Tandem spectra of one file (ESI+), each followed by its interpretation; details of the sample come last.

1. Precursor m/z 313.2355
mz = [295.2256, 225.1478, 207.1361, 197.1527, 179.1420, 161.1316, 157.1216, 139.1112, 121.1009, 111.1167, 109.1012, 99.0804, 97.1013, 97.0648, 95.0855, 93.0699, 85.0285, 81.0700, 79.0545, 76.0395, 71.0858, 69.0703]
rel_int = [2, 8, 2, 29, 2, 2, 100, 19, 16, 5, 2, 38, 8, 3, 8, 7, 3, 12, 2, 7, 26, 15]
annotation = ["", "C13H21O3+ (C5H12O lost)", "", "C12H21O2+", "", "", "C9H17O2+", "C9H15O+", "C9H13+", "C8H15+", "", "C6H11O+", "C7H13+", "", "C7H11+", "C7H9+", "", "C6H9+", "", "", "C5H11+", "C5H9+"]
Result: Ion formula C18H33O4+; adduct and structure open. RT = 24.1 min

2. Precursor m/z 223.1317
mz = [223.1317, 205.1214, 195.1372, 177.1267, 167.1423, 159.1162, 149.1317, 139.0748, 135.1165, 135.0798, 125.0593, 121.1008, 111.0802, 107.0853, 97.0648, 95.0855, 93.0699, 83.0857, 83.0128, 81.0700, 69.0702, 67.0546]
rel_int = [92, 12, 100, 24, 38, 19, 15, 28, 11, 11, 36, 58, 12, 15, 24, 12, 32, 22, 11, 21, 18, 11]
annotation = ["precursor", "C13H17O2+ (H2O lost)", "C12H19O2+ (CO lost)", "C12H17O+ (CH2O2 lost)", "C11H19O+ (C2O2 lost)", "C12H15+ (CH2O2 + H2O lost)", "C11H17+ (C2H2O3 lost)", "C8H11O2+ (C5H8O lost)", "C10H15+ (C3H4O3 lost)", "C9H11O+ (C4H8O2 lost)", "C7H9O2+ (C6H10O lost)", "C9H13+", "C7H11O+", "C8H11+", "C6H9O+", "C7H11+", "C7H9+", "C6H11+", "C4H3O2+", "C6H9+", "C5H9+", "C5H7+"]
Result: Ion formula C13H19O3+; adduct and structure open. RT = 24.1 min

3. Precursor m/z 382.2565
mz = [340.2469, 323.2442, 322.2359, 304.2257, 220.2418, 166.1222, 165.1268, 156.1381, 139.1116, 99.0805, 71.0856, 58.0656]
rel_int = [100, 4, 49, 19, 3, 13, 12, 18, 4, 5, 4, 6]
annotation = ["C19H34NO4+ (C2H2O lost)", "", "C19H32NO3+ (C2H4O2 lost)", "C19H30NO2+ (C2H6O3 lost)", "", "C10H16NO+", "C11H17O+", "C9H18NO+", "", "C6H11O+", "C5H11+", "C3H8N+"]
Result: Ion formula C21H36NO5+; adduct and structure open. RT = 24.1 min

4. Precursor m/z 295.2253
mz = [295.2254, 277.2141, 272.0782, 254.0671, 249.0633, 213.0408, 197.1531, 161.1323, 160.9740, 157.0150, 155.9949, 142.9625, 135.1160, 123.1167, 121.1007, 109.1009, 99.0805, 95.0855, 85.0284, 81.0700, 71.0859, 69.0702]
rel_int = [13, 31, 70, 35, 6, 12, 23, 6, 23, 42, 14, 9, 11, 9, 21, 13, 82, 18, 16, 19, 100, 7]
annotation = ["precursor", "", "", "", "", "", "C12H21O2+ (C6H10O lost)", "C12H17+", "", "", "", "", "C10H15+", "C9H15+", "C9H13+", "C8H13+", "C6H11O+", "C7H11+", "C4H5O2+", "C6H9+", "C5H11+", "C5H9+"]
Result: Ion formula C18H31O3+; adduct and structure open. RT = 24.1 min

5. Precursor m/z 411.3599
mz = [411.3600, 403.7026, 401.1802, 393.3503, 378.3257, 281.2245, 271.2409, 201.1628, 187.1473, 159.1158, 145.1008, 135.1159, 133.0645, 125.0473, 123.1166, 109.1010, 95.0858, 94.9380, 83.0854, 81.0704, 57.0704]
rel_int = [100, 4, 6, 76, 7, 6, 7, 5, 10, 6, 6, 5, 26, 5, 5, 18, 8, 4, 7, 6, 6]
annotation = ["precursor", "", "", "C29H45+ (H2O lost)", "", "", "C20H31+", "C15H21+", "C14H19+", "C12H15+", "C11H13+", "C10H15+", "C9H9O+", "", "C9H15+", "C8H13+", "C7H11+", "", "C6H11+", "C6H9+", "C4H9+"]
Result: Ion formula C29H47O+; adduct and structure open. RT = 24.2 min

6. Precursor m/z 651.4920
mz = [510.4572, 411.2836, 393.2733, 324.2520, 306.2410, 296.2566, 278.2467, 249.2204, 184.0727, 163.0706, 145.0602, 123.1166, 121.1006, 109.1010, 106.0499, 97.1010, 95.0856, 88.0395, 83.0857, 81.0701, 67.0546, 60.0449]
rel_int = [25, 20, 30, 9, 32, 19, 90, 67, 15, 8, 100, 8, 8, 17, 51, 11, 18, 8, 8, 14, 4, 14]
annotation = ["", "C22H39N2O5+", "C22H37N2O4+", "C19H34NO3+", "C19H32NO2+", "", "C18H32NO+", "C17H29O+", "C9H12O4+•", "C5H11N2O4+", "C5H9N2O3+", "C9H15+", "C9H13+", "C8H13+", "C3H8NO3+", "C7H13+", "C7H11+", "C3H6NO2+", "C6H11+", "C6H9+", "C5H7+", "C2H6NO+"]
Result: Ion C37H67N2O7+, likely [M+H]+ of C37H66N2O7; structure open. Class: Carboxylic acids and derivatives. RT = 24.3 min

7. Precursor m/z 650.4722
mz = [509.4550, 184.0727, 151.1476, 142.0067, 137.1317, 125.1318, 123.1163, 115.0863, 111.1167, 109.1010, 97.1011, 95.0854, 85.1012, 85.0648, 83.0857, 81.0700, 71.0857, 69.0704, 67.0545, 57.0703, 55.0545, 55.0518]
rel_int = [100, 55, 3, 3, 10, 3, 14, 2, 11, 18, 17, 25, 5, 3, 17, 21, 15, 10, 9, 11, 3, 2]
annotation = ["C32H61O4+", "C5H15NO4P+", "", "", "C10H17+", "", "C9H15+", "", "C8H15+", "C8H13+", "C7H13+", "C7H11+", "C6H13+", "", "C6H11+", "C6H9+", "C5H11+", "C5H9+", "C5H7+", "C4H9+", "", ""]
Result: Ion formula C34H69NO8P+; adduct and structure open. Class: Glycerophospholipids. RT = 24.4 min

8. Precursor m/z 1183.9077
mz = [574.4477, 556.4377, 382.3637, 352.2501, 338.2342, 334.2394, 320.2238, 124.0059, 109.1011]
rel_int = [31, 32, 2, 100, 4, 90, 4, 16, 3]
annotation = ["", "", "", "C17H38NO4S+", "", "C17H36NO3S+", "C16H34NO3S+", "C2H6NO3S+", ""]
Result: Ion formula C64H131N2O12S2+; adduct and structure open. Class: Fatty Acyls. This ion alone may not settle the call. RT = 24.4 min

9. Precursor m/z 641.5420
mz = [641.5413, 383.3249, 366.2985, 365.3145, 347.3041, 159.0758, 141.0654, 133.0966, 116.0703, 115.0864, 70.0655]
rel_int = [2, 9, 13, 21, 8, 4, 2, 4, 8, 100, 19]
annotation = ["precursor", "C22H43N2O3+", "C22H40NO3+", "C22H41N2O2+", "C22H39N2O+", "", "", "", "C5H10NO2+", "C5H11N2O+", "C4H8N+"]
Result: Ion C37H73N2O6+, likely [M+H]+ of C37H72N2O6; structure open. Class: Carboxylic acids and derivatives. RT = 24.5 min.
Ranked candidates for C37H72N2O6 [M+H]+: CC(C)CCCCCCCCCCCC(CC(=O)NC(CCCN)C(=O)O)OC(=O)CC(O)CCCCCCCCCC(C)C (in silico) 12% | CC(C)CCCCCCCCCCCC(O)CC(=O)NC(CCCN)C(=O)OC(CCCCCCCCCC(C)C)CC(=O)O (in silico) 4% | other 84%

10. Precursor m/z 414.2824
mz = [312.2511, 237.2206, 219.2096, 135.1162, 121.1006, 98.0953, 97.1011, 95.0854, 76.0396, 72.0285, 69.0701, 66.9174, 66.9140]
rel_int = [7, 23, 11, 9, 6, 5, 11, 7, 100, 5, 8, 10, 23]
annotation = ["", "C16H29O+", "C16H27+", "C10H15+", "C9H13+", "", "C7H13+", "C7H11+", "C2H6NO2+", "", "C5H9+", "", ""]
Result: Ion C22H40NO6+, likely [M+H]+ of C22H39NO6; structure open. Class: Carboxylic acids and derivatives. RT = 24.5 min

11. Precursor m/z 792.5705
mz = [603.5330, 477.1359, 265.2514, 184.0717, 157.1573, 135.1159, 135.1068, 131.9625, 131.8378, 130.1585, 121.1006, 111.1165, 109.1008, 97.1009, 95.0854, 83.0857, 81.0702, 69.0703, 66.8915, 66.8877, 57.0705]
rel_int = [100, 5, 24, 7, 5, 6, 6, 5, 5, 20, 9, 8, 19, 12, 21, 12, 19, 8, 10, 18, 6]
annotation = ["C39H71O4+", "", "C18H33O+", "", "", "C10H15+", "", "", "", "", "C9H13+", "C8H15+", "C8H13+", "C7H13+", "C7H11+", "C6H11+", "C6H9+", "C5H9+", "", "", "C4H9+"]
Result: Ion formula C42H83NO10P+; adduct and structure open. Class: Glycerophospholipids. RT = 24.5 min

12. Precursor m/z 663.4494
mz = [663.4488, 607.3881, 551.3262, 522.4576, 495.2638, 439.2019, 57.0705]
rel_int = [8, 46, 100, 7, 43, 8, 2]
annotation = ["precursor", "C38H56O4P+ (C4H8 lost)", "C34H48O4P+", "", "C30H40O4P+", "C26H32O4P+", ""]
Result: Neutral formula C42H63O4P ([M+H]+); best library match Tris(2,4-di-tert-butylphenyl)phosphate, SMILES CC(C)(C)c1ccc(OP(=O)(Oc2ccc(C(C)(C)C)cc2C(C)(C)C)Oc2ccc(C(C)(C)C)cc2C(C)(C)C)c(C(C)(C)C)c1. Class: Organic phosphoric acids and derivatives. RT = 24.6 min

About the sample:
Organism: Lentibacter algarum
Instrument: Q Exactive Plus
Preparation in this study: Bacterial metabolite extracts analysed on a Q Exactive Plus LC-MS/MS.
Material: bacterial metabolite extract
Setting: Wadden Sea isolate
Study: microbeMASST submission MPI Bremen
